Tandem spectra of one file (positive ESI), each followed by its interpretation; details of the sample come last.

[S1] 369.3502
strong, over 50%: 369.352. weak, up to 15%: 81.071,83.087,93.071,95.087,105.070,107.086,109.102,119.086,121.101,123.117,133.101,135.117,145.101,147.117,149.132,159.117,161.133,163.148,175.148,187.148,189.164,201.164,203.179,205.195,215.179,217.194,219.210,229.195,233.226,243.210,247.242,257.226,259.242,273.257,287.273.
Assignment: Composition C27H45+; not identified further. Elutes at 11.1 min.

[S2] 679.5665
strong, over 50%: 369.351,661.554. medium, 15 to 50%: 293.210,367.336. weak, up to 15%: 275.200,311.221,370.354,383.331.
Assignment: Composition C45H75O4+; not identified further. Elutes at 8.1 min.

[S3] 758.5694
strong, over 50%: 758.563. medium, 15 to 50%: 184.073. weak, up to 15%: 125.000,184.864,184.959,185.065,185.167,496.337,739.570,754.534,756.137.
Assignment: Lipid: PC 34:2 (C42H80NO8P, [M+H]+). Elutes at 6.4 min.

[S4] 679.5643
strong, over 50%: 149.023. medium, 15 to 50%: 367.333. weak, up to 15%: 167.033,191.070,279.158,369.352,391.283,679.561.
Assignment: Unassigned. Elutes at 7.9 min.

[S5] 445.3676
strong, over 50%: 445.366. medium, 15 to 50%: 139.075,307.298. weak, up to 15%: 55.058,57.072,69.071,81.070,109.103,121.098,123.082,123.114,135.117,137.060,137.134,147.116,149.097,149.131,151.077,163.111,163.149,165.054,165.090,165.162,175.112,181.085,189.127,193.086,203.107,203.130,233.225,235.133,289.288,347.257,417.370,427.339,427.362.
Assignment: Composition C29H49O3+; not identified further. Elutes at 7.0 min.

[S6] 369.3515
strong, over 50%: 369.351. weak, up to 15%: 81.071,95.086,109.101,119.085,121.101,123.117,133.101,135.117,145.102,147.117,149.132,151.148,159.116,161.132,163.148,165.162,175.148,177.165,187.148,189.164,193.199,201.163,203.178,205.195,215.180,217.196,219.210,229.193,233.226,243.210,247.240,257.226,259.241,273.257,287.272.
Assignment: Composition C27H45+; not identified further. Likely class: Steroids and steroid derivatives. Elutes at 10.7 min.

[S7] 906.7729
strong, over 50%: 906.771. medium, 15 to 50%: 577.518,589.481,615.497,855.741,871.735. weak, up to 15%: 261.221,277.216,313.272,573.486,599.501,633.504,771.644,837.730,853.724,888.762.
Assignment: Best ion formula, uncertain: C55H104NO8+. Elutes at 9.3 min.

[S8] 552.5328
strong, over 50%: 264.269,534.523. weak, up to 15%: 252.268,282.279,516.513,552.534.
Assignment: Level 3: Cer 18:1;O2/17:0 | C35H69NO3 | [M+H]+. Elutes at 7.1 min.

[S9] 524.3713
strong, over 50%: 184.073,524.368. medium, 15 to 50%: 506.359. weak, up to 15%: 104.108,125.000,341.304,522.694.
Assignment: Level 3: LPC 18:0 | C26H54NO7P | [M+H]+. Branching and the place of the chain on the backbone are not determined. Elutes at 2.4 min.

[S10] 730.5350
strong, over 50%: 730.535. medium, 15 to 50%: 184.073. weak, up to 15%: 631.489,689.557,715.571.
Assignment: phosphatidylcholine; PC 32:2; C40H76NO8P; [M+H]+. Sum composition; the individual chains are not resolved. Elutes at 5.8 min.

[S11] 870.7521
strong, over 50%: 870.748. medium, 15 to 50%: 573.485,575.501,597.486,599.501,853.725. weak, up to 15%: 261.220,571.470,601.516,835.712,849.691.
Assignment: Level 3: TG 52:5 | C55H96O6 | [M+NH4]+. Only the total of carbons and double bonds is known. Elutes at 10.0 min.

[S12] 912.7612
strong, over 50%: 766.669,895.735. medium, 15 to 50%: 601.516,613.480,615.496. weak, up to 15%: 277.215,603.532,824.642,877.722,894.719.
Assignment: Composition C57H102NO7+; not identified further. Elutes at 9.3 min.

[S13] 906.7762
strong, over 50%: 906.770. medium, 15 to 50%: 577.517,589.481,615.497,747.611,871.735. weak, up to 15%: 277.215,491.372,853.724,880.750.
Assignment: Best ion formula, uncertain: C55H104NO8+. Elutes at 8.8 min.

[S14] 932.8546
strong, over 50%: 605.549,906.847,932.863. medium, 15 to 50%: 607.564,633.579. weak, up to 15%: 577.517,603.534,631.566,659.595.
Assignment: Composition C59H114NO6+; not identified further. Elutes at 11.2 min.

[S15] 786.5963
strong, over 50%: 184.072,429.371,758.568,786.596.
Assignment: Fragments are those of a phosphatidylcholine. Mass fits PC 36:2, C44H84NO8P, as [M+H]+. Only the total of carbons and double bonds is known. Elutes at 11.4 min.

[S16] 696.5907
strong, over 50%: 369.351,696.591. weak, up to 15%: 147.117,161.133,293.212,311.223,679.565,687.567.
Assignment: Ion C45H78NO4+, likely [M+NH4]+ of C45H74O4; structure open. Elutes at 9.1 min.

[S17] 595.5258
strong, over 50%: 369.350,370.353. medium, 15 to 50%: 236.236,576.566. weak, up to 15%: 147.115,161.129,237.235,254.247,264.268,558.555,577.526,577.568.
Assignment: Unknown. Elutes at 8.0 min.

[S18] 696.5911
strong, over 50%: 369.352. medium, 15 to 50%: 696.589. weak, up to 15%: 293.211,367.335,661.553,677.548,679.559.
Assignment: Ion C45H78NO4+, likely [M+NH4]+ of C45H74O4; structure open. Elutes at 8.4 min.

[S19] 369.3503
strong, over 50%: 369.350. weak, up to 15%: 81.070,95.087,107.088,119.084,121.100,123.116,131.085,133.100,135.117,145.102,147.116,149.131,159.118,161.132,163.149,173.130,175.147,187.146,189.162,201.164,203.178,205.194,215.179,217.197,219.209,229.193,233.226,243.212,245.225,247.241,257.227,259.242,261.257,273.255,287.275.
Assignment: Composition C27H45+; not identified further. Possibly formed in the source. Elutes at 9.9 min.

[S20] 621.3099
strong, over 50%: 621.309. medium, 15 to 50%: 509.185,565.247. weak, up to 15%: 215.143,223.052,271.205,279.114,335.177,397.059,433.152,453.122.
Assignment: Ion C33H51O7P2+, likely [M+H]+ of C33H50O7P2; structure open. Likely class: Benzene and substituted derivatives. Elutes at 4.9 min.
Ranked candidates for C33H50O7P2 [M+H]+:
CC(C)(C)c1ccc(OP2OCC3(CO2)COP(=O)(Oc2ccc(C(C)(C)C)cc2C(C)(C)C)OC3)c(C(C)(C)C)c1 0.30
CC(C)(C)c1ccc(OP2(=O)OCC3(CO2)COP(=O)(c2ccc(C(C)(C)C)cc2C(C)(C)C)OC3)c(C(C)(C)C)c1 (in silico) 0.04
none of these 0.66

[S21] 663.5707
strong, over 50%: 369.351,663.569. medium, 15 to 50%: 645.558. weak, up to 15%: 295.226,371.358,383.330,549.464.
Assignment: Level 4: C45H74O3 | [M+H]+. Elutes at 9.2 min.

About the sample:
Organism: Homo sapiens
Material: plasma
Dataset: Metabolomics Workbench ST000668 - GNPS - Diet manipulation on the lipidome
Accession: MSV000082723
